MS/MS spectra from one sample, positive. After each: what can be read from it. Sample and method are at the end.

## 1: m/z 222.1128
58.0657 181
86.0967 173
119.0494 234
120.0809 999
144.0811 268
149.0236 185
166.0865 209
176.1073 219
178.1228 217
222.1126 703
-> Main product ions: 144.0811 C10H10N+, 120.0809 C8H10N+. Likely formula C12H15NO3 ([M+H]+, ion C12H16NO3+). Retention time: 49 s.

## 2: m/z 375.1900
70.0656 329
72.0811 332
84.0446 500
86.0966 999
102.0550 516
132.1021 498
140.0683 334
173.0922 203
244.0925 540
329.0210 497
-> Main product ions: 244.0925 C9H14N3O5+, 102.0550 C4H8NO2+, 86.0966 C5H12N+. Likely formula C15H26N4O7 ([M+H]+, ion C15H27N4O7+). Retention time: 53 s.

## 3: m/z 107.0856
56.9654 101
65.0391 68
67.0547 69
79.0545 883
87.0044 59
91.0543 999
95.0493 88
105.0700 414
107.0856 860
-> Assigned ions: 91.0543 C7H7+, 79.0545 C6H7+, 67.0547 C5H7+, 65.0391 C5H5+. The ion is C8H11+. May be an in-source fragment. Retention time: 51 s.

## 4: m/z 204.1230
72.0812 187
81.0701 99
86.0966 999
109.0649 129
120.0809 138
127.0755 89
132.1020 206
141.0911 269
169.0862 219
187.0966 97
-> Peaks explained: 169.0862 C9H13O3+, 141.0911 C8H13O2+, 109.0649 C7H9O+. The ion is C9H18NO4+. Retention time: 47 s.

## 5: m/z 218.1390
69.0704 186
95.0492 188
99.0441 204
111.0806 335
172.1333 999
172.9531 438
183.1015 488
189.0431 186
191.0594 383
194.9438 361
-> Fragments: 183.1015 C10H15O3+, 172.1333 C9H18NO2+, 111.0806 C7H11O+, 99.0441 C5H7O2+, 95.0492 C6H7O+, 69.0704 C5H9+. The ion is C10H20NO4+. Retention time: 54 s.

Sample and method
Source: Homo sapiens
Instrument: Q Exactive
Study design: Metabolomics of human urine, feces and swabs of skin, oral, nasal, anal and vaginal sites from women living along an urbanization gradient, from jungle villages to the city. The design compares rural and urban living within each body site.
Sample: material: vagina; method: C18 positive ESI, Q Exactive; extract: ethanol-water (9:1); clinical group: healthy
Data set: Amerindians UrbanizationGradient
